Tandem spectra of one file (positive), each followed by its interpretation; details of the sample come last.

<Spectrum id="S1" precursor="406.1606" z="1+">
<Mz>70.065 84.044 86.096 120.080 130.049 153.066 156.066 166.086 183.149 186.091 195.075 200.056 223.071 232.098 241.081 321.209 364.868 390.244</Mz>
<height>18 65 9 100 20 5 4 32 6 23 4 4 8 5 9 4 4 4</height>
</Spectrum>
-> Composition C19H24N3O7+; not identified further. Estimated probability 1.00. Observed at 229 s.

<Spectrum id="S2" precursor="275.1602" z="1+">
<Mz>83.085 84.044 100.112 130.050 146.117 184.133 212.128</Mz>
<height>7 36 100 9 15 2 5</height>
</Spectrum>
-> Peaks explained: 146.117 C7H16NO2+, 130.050 C5H8NO3+, 100.112 C6H14N+, 84.044 C4H6NO+. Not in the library, but it fragments like gamma-Glutamylleucine (CC(C)CC(NC(=O)CCC(N)C(=O)O)C(=O)O) offset by +14.0157 = +CH2. Likely C12H22N2O5, observed as [M+H]+. Most simply one more CH2 (methylated form or homolog), position undetermined. The formula is firmer than the structure. Observed at 204 s.

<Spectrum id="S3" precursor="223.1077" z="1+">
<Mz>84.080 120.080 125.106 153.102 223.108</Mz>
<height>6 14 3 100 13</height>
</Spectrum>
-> Ion C11H15N2O3+, likely [M+H]+ of C11H14N2O3; structure open. Estimated probability 0.91. Observed at 201 s.

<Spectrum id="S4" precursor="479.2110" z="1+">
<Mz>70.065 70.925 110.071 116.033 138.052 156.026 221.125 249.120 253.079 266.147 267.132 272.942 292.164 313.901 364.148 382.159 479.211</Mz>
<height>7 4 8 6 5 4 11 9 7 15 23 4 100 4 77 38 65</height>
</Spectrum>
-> Fragments: 364.148 C15H23N3NaO6+, 292.164 C13H23N3NaO3+, 267.132 C11H20N2NaO4+, 266.147 C11H21N3NaO3+, 249.120 C11H18N2NaO3+, 221.125 C10H18N2NaO2+. Ion C20H32N4NaO8+, likely [M+Na]+ of C20H32N4O8; structure open. Estimated probability 0.99. Observed at 222 s.

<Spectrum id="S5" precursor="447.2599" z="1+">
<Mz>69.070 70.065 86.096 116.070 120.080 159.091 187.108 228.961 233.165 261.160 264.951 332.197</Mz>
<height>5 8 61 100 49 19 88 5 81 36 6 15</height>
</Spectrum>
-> Fragments: 233.165 C14H21N2O+, 187.108 C8H15N2O3+, 116.070 C5H10NO2+, 86.096 C5H12N+. Ion C23H35N4O5+, likely [M+H]+ of C23H34N4O5; structure open. Estimated probability 0.95. Observed at 239 s.
Ranked candidates for C23H34N4O5 [M+H]+: CCC(C)C(NC(=O)C(N)Cc1ccccc1)C(=O)N1CCCC1C(=O)NC(C)C(=O)O (in silico), p=7% | CC(C)CC(NC(=O)C(N)Cc1ccccc1)C(=O)N1CCCC1C(=O)NC(C)C(=O)O (in silico), p=4% | not listed, p=89%

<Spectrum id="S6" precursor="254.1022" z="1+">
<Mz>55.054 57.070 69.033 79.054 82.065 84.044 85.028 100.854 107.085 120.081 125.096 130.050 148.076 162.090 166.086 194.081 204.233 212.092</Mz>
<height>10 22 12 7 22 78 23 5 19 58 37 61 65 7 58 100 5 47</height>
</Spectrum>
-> Fragments: 194.081 C10H12NO3+, 84.044 C4H6NO+. Composition C12H16NO5+; not identified further. Estimated probability 0.99. Observed at 240 s.

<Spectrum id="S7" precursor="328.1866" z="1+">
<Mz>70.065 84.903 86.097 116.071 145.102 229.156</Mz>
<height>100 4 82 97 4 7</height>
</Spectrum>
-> Main product ions: 116.071 C5H10NO2+, 86.097 C5H12N+, 70.065 C4H8N+. Ion C15H26N3O5+, likely [M+H]+ of C15H25N3O5; structure open. Estimated probability 1.00. Observed at 234 s.

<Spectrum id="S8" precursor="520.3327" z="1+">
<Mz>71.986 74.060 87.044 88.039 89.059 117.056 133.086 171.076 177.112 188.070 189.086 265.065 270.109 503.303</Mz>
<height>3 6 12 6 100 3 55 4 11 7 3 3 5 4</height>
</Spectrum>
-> Main product ions: 133.086 C6H13O3+, 89.059 C4H9O2+, 87.044 C4H7O2+. Composition C22H50NO12+; not identified further. Estimated probability 0.98. Observed at 237 s.

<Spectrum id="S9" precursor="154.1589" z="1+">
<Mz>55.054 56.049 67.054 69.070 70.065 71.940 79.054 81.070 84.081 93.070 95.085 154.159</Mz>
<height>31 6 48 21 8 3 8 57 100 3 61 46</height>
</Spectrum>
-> Composition C10H20N+; not identified further. Estimated probability 1.00. Observed at 234 s.

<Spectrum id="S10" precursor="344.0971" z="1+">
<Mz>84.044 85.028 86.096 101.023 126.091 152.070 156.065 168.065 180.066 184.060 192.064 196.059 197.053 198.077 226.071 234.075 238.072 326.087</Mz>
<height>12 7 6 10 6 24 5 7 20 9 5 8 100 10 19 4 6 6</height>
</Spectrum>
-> C14H18NO9+ fits the precursor and fragments; [M+H]+ of C14H17NO9. Structure not assigned. Observed at 213 s.

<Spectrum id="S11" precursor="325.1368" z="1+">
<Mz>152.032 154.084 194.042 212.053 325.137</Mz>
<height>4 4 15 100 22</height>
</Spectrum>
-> Main product ions: 212.053 C7H11NNaO5+, 194.042 C7H9NNaO4+. Ion C13H22N2NaO6+, likely [M+Na]+ of C13H22N2O6; structure open. Estimated probability 0.99. Observed at 210 s.

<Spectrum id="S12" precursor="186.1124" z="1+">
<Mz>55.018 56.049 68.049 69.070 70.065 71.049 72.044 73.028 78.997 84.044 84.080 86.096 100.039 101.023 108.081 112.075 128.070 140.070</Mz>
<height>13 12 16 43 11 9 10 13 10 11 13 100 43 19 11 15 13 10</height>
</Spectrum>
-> Composition C9H16NO3+; not identified further. Estimated probability 1.00. Observed at 222 s.

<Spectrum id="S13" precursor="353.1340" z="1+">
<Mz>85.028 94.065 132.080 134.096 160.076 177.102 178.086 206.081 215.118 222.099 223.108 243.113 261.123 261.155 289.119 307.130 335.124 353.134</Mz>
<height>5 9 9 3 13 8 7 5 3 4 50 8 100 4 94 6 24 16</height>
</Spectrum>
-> Ion C16H21N2O7+, likely [M+H]+ of C16H20N2O7; structure open. Estimated probability 0.75. Observed at 225 s.

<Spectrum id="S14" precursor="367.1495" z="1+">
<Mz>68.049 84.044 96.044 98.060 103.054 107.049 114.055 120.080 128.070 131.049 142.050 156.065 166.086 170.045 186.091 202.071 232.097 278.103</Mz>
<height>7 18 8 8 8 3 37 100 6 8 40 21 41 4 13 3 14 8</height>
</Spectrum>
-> Ion C17H23N2O7+, likely [M+H]+ of C17H22N2O7; structure open. Likely class: Carboxylic acids and derivatives. Estimated probability 0.96. Observed at 204 s.
Ranked candidates for C17H22N2O7 [M+H]+: COCC(=O)NC(CCC(=O)NC(Cc1ccccc1)C(=O)O)C(=O)O (in silico), p=13% | not listed, p=87%

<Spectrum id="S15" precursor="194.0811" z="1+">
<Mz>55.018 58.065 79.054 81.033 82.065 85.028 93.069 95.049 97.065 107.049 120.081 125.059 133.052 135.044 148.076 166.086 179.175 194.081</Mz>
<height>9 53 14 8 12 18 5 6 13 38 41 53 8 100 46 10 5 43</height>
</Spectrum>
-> Main product ions: 135.044 C8H7O2+, 58.065 C3H8N+. Composition C10H12NO3+; not identified further. Estimated probability 0.98. Observed at 241 s.

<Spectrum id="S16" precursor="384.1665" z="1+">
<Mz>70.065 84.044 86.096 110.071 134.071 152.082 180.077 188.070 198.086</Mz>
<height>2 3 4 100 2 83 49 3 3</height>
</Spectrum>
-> Main product ions: 152.082 C7H10N3O+, 110.071 C5H8N3+. Ion C19H22N5O4+, likely [M+H]+ of C19H21N5O4; structure open. Likely class: Carboxylic acids and derivatives. Estimated probability 1.00. Observed at 207 s.
Ranked candidates for C19H21N5O4 [M+H]+: CC(=O)NC(Cc1cnc[nH]1)C(=O)NC(Cc1c[nH]c2ccccc12)C(=O)O (in silico), p=21% | not listed, p=79%

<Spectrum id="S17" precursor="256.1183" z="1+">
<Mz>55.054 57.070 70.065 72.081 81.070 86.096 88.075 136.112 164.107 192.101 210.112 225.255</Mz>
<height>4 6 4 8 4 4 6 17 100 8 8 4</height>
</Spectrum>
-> Ion C12H18NO5+, likely [M+H]+ of C12H17NO5; structure open. Likely class: Carboxylic acids and derivatives. Estimated probability 0.83. Observed at 233 s.
Ranked candidates for C12H17NO5 [M+H]+: CC12CCC(C(=O)O)(C(C(=O)O)NC1=O)C2(C)C, p=10% | O=C(O)CCC1CCC2CCC(C(=O)O)N2C1=O, p=5% | not listed, p=85%

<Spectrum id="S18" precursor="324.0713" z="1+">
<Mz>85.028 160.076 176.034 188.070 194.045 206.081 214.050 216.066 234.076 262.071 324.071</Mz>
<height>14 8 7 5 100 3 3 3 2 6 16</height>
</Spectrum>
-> Composition C14H14NO8+; not identified further. Estimated probability 0.97. Observed at 206 s.

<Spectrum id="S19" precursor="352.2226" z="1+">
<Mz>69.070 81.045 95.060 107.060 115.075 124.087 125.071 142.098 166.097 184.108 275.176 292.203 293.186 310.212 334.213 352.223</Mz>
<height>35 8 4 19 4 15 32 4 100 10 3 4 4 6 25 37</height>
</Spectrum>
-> Ion C18H30N3O4+; neutral C18H29N3O4, RDBE 6; structure open. Observed at 204 s.

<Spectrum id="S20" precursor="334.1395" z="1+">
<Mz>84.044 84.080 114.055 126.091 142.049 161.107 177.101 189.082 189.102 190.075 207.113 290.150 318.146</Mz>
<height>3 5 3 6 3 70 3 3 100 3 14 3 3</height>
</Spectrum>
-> Fragments: 189.102 C11H13N2O+, 161.107 C10H13N2+. Ion formula probably C16H20N3O5+. Estimated probability 0.64. Observed at 199 s.

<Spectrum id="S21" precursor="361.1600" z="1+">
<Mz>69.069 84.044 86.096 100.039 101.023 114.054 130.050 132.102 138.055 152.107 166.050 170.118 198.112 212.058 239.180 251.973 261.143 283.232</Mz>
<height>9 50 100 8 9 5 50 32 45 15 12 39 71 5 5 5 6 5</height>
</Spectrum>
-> Ion C15H25N2O8+, likely [M+H]+ of C15H24N2O8; structure open. Estimated probability 0.92. Observed at 212 s.
Ranked candidates for C15H24N2O8 [M+H]+: CC(C)CC(NC(=O)CCC(NC(=O)CCC(=O)O)C(=O)O)C(=O)O (in silico), p=8% | CCC(C)C(NC(=O)CCC(NC(=O)CCC(=O)O)C(=O)O)C(=O)O (in silico), p=3% | not listed, p=89%

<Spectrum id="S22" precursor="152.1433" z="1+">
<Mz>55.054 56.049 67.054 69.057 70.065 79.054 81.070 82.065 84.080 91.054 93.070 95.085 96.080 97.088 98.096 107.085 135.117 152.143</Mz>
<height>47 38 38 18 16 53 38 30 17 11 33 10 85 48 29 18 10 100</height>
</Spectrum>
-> Composition C10H18N+; not identified further. Estimated probability 1.00. Observed at 217 s.

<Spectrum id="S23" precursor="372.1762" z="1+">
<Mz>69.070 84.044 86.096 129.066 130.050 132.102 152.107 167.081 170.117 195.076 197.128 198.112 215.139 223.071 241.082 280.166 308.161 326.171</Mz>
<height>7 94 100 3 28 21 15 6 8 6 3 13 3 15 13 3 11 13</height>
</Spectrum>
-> Assigned ions: 86.096 C5H12N+, 84.044 C4H6NO+. Composition C16H26N3O7+; not identified further. Estimated probability 0.97. Observed at 206 s.

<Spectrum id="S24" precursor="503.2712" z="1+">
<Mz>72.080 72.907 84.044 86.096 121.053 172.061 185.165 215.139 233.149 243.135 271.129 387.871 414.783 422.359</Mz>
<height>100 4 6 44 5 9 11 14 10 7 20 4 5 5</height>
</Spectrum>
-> Ion C22H39N4O9+, likely [M+H]+ of C22H38N4O9; structure open. Estimated probability 0.98. Observed at 234 s.

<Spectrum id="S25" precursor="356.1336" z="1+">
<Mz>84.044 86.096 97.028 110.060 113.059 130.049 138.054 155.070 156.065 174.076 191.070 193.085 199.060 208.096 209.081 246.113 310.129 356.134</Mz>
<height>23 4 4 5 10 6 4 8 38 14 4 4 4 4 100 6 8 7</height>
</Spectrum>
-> Composition C16H22NO8+; not identified further. Estimated probability 0.99. Observed at 223 s.

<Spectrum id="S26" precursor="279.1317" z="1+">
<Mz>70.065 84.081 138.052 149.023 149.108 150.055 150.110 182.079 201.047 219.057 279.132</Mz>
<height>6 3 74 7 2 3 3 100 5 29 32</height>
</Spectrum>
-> Peaks explained: 182.079 C7H13NNaO3+, 138.052 C5H9NNaO2+. Ion C12H20N2NaO4+, likely [M+Na]+ of C12H20N2O4; structure open. Estimated probability 0.99. Observed at 202 s.
Ranked candidates for C12H20N2O4 [M+Na]+: CC(=O)NC(C(=O)N1CCCC1C(=O)O)C(C)C, p=26% | not listed, p=74%

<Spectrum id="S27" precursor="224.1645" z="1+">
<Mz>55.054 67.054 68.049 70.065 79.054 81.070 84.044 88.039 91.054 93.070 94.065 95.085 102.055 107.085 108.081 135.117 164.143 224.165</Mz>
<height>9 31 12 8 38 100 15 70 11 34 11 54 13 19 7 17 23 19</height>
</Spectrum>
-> Ion C13H22NO2+, likely [M+H]+ of C13H21NO2; structure open. Estimated probability 0.84. Observed at 238 s.

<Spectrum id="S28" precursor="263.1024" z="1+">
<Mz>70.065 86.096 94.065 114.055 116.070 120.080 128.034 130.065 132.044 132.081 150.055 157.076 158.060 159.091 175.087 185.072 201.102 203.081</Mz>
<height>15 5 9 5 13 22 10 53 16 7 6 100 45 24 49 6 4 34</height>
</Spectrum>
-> Peaks explained: 157.076 C10H9N2+, 130.065 C9H8N+. Ion C13H15N2O4+, likely [M+H]+ of C13H14N2O4; structure open. Likely class: Indoles and derivatives. Estimated probability 0.97. Observed at 201 s.
Ranked candidates for C13H14N2O4 [M+H]+: CC(=O)N1C(C(=O)O)CC2(O)c3ccccc3NC12, p=33% | 2-acetamido-3-(2-oxo-1,3-dihydroindol-3-yl)propanoic acid, CC(=O)NC(CC1C(=O)Nc2ccccc21)C(=O)O, p=3% | CC(=O)N1c2ccccc2C2(O)CC(C(=O)O)NC12 (in silico), p=3% | not listed, p=61%

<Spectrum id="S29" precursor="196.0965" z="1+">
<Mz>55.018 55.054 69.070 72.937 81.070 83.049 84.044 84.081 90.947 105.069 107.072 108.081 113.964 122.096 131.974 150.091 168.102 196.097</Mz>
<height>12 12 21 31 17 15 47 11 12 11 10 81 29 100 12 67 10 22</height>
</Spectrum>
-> Composition C10H14NO3+; not identified further. Estimated probability 0.98. Observed at 202 s.

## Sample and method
Source: Amycolatopsis japonicum
Mass spectrometer: Orbitrap ID-X
Preparation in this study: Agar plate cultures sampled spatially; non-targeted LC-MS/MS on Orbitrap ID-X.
This injection: setting: agar plate
Title: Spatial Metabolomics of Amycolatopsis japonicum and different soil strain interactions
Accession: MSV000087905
